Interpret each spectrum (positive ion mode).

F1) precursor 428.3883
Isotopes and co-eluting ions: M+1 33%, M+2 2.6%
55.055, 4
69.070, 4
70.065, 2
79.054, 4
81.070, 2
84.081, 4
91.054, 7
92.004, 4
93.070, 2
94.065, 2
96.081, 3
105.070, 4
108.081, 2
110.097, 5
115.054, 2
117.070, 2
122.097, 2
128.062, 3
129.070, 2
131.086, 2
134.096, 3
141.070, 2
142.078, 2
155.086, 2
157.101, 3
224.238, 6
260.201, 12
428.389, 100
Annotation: Formula C29H49NO ([M+H]+), rings plus double bonds: 6. No structure assigned. RT = 217 s Collision energy 53.
Peak formulas, by exact mass: 55.055 C4H7+; 69.070 C5H9+; 70.065 C4H8N+; 79.054 C6H7+; 81.070 C6H9+; 84.081 C5H10N+; 91.054 C7H7+; 93.070 C7H9+; 94.065 C6H8N+; 96.081 C6H10N+; 105.070 C8H9+; 108.081 C7H10N+; 110.097 C7H12N+; 115.054 C9H7+; 117.070 C9H9+; 122.097 C8H12N+; 128.062 C10H8+•; 129.070 C10H9+; 131.086 C10H11+; 134.096 C9H12N+; 141.070 C11H9+; 142.078 C11H10+•; 155.086 C12H11+; 157.101 C12H13+; 224.238 C15H30N+; 260.201 C17H26NO+ (loss of C12H24); 428.389 C29H50NO+ (precursor)

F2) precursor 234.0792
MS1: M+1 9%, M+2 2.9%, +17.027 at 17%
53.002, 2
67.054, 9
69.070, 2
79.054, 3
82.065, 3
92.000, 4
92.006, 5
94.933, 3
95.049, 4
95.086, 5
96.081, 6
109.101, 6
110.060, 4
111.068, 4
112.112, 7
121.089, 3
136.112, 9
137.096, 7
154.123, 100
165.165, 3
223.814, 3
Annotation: Tentative composition C9H16NO4S+. RT = 224 s Collision energy 53.
Peak formulas, by exact mass: 67.054 C5H7+ (loss of C4H9NO4S); 95.086 C7H11+ (loss of C2H5NO4S); 96.081 C6H10N+ (loss of C3H6O4S); 109.101 C8H13+ (loss of CH3NO4S); 110.060 C6H8NO+ (loss of C3H8O3S); 112.112 C7H14N+ (loss of C2H2O4S); 136.112 C9H14N+ (loss of H2O4S); 137.096 C9H13O+ (loss of H3NO3S); 154.123 C9H16NO+ (loss of SO3)

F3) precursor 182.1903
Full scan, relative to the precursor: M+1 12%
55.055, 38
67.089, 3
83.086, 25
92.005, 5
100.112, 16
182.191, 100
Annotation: Ion formula C12H24N+; adduct and structure open. RT = 227 s Collision energy 53.
Peak formulas, by exact mass: 55.055 C4H7+ (loss of C8H17N); 83.086 C6H11+ (loss of C6H13N); 100.112 C6H14N+ (loss of C6H10); 182.191 C12H24N+ (precursor)

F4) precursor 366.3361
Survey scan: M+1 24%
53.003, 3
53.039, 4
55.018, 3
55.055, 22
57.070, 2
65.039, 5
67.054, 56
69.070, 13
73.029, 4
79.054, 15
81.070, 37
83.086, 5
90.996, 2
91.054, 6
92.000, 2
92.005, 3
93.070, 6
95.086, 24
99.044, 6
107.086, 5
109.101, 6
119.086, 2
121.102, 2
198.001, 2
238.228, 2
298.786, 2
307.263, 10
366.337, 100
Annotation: Ion formula C23H44NO2+; adduct and structure open. RT = 207 s Collision energy 53.
Peak formulas, by exact mass: 53.003 C3HO+; 53.039 C4H5+; 55.018 C3H3O+; 55.055 C4H7+; 65.039 C5H5+; 67.054 C5H7+; 69.070 C5H9+; 73.029 C3H5O2+; 79.054 C6H7+; 81.070 C6H9+; 83.086 C6H11+; 91.054 C7H7+; 93.070 C7H9+; 95.086 C7H11+; 99.044 C5H7O2+; 107.086 C8H11+; 109.101 C8H13+; 121.102 C9H13+; 307.263 C20H35O2+ (loss of C3H9N); 366.337 C23H44NO2+ (precursor)

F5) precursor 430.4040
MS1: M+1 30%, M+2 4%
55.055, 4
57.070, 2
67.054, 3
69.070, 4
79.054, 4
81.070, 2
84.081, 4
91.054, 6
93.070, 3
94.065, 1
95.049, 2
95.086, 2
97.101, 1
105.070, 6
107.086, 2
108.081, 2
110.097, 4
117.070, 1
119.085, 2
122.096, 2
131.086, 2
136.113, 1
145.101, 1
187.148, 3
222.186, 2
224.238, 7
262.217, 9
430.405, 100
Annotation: Formula C29H51NO ([M+H]+), rings plus double bonds: 5. No structure assigned. RT = 227 s Collision energy 53.
Peak formulas, by exact mass: 55.055 C4H7+; 57.070 C4H9+; 67.054 C5H7+; 69.070 C5H9+; 79.054 C6H7+; 81.070 C6H9+; 84.081 C5H10N+; 91.054 C7H7+; 93.070 C7H9+; 94.065 C6H8N+; 95.049 C6H7O+; 95.086 C7H11+; 97.101 C7H13+; 105.070 C8H9+; 107.086 C8H11+; 108.081 C7H10N+; 110.097 C7H12N+; 117.070 C9H9+; 119.085 C9H11+; 122.096 C8H12N+; 131.086 C10H11+; 136.113 C9H14N+; 145.101 C11H13+; 187.148 C14H19+; 222.186 C14H24NO+; 224.238 C15H30N+; 262.217 C17H28NO+ (loss of C12H24); 430.405 C29H52NO+ (precursor)

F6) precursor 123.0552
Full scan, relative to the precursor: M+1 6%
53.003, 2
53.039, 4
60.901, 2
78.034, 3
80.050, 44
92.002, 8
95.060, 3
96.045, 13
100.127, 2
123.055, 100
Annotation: Ion formula C6H7N2O+; adduct and structure open. Class: Pyridines and derivatives. RT = 230 s Collision energy 53.
Peak formulas, by exact mass: 53.039 C4H5+ (loss of C2H2N2O); 78.034 C5H4N+ (loss of CH3NO); 80.050 C5H6N+ (loss of HNCO); 95.060 C5H7N2+ (loss of CO); 96.045 C5H6NO+ (loss of HCN); 123.055 C6H7N2O+ (precursor)

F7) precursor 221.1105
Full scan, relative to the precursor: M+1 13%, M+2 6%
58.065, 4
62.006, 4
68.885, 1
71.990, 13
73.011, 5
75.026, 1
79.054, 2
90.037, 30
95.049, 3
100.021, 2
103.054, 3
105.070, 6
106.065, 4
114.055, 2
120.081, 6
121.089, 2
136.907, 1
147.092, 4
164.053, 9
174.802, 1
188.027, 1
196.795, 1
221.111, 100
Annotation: C12H16N2S, seen as [M+H]+. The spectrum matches Xylazine, Cc1cccc(C)c1NC1=NCCCS1 (MSI level 2). RT = 223 s Collision energy 53.
Peak formulas, by exact mass: 58.065 C3H8N+ (loss of C9H9NS); 62.006 CH4NS+ (loss of C11H13N); 71.990 C2H2NS+ (loss of C10H15N); 73.011 C3H5S+ (loss of C9H12N2); 75.026 C3H7S+ (loss of C9H10N2); 90.037 C3H8NS+ (loss of C9H9N); 100.021 C4H6NS+ (piece *C1=NCCCS1); 103.054 C8H7+ (loss of C4H10N2S); 105.070 C8H9+ (piece *c1c(C)cccc1C); 106.065 C7H8N+ (loss of C5H9NS); 120.081 C8H10N+ (piece *Nc1c(C)cccc1C); 147.092 C9H11N2+ (loss of C3H6S); 164.053 C9H10NS+ (loss of C3H7N); 221.111 C12H17N2S+ (precursor)

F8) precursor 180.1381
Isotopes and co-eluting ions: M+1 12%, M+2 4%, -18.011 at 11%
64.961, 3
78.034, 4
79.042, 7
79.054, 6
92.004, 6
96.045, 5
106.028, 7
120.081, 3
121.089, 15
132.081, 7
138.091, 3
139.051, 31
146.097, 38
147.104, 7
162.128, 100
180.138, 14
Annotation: Ion formula C11H18NO+; adduct and structure open. Class: Pyridines and derivatives. RT = 217 s Collision energy 53.
Peak formulas, by exact mass: 79.054 C6H7+ (loss of C5H11NO); 96.045 C5H6NO+ (loss of C6H12); 121.089 C8H11N+•; 132.081 C9H10N+ (loss of C2H8O); 146.097 C10H12N+ (loss of CH6O); 162.128 C11H16N+ (loss of H2O); 180.138 C11H18NO+ (precursor)

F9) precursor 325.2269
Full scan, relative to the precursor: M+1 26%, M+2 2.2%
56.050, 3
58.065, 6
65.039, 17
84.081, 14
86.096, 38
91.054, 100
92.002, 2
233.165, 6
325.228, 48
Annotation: C21H29N2O, seen as [M]+. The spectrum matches Denatonium, CC[N+](CC)(CC(=O)Nc1c(C)cccc1C)Cc1ccccc1 (MSI level 2). Class: Organic acids and derivatives > Carboxylic acids and derivatives. RT = 204 s Collision energy 53.
Peak formulas, by exact mass: 56.050 C3H6N+; 58.065 C3H8N+; 65.039 C5H5+; 84.081 C5H10N+; 86.096 C5H12N+; 91.054 C7H7+ benzyl/tropylium; 233.165 C14H21N2O+ (loss of C7H8); 325.228 C21H29N2O+ (precursor)

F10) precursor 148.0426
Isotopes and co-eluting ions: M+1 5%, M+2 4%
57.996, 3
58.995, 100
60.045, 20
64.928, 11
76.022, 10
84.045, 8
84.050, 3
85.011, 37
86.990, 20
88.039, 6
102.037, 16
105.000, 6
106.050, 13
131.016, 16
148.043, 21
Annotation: Ion formula C5H10NO2S+; adduct and structure open. Class: Carboxylic acids and derivatives. RT = 214 s Collision energy 53.
Peak formulas, by exact mass: 58.995 C2H3S+ (loss of C3H7NO2); 60.045 C2H6NO+ (loss of C3H4OS); 76.022 C2H6NS+ (loss of C3H4O2); 84.045 C4H6NO+ (loss of CH4OS); 85.011 C4H5S+ (loss of CH5NO2); 86.990 C3H3OS+ (loss of C2H7NO); 88.039 C3H6NO2+ (loss of C2H4S); 102.037 C4H8NS+ (loss of CH2O2); 105.000 C3H5O2S+ (loss of C2H5N); 131.016 C5H7O2S+ (loss of NH3); 148.043 C5H10NO2S+ (precursor)

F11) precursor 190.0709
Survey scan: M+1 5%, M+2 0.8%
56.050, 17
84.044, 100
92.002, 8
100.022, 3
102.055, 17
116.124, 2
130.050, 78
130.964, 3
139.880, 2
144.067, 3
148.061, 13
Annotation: C7H11NO5, seen as [M+H]+. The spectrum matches N-acetyl-dl-glutamic acid, CC(=O)NC(CCC(=O)O)C(=O)O (MSI level 2). Class: Organic acids and derivatives > Carboxylic acids and derivatives. RT = 211 s Collision energy 53.
Peak formulas, by exact mass: 56.050 C3H6N+ (loss of C4H6O5); 84.044 C4H6NO+ (loss of C3H6O4); 102.055 C4H8NO2+ (loss of C3H4O3); 130.050 C5H8NO3+ (piece *CC(NC(C)=O)C(=O)O); 144.067 C6H10NO3+ (loss of CH2O2); 148.061 C5H10NO4+ (loss of C2H2O)

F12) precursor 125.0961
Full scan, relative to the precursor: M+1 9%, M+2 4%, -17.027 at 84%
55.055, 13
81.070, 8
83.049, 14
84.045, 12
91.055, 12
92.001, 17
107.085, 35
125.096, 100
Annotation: Likely formula C8H12O ([M+H]+, ion C8H13O+). Class: Organooxygen compounds. RT = 221 s Collision energy 53.
Structure candidates for C8H12O [M+H]+, most likely first: 6-Methyl-3,5-heptadien-2-one, CC(=O)C=CC=C(C)C, p=6%; 3,6-dimethylcyclohex-2-en-1-one, CC1=CC(=O)C(C)CC1, p=5%; 2,4-Octadienal, CCCC=CC=CC=O, p=5%; 2-methylhepta-2,5-dien-4-one, CC=CC(=O)C=C(C)C, p=4%; 4-methylhepta-3,5-dien-2-one, CC=CC(C)=CC(C)=O, p=4%; none of these, p=76%
Peak formulas, by exact mass: 55.055 C4H7+ (loss of C4H6O); 81.070 C6H9+ (loss of C2H4O); 83.049 C5H7O+ (loss of C3H6); 91.055 C7H7+ (loss of CH6O); 107.085 C8H11+ (loss of H2O); 125.096 C8H13O+ (precursor)

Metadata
MS platform: Thermo Q Exactive Orbitrap
Run type: pooled QC
This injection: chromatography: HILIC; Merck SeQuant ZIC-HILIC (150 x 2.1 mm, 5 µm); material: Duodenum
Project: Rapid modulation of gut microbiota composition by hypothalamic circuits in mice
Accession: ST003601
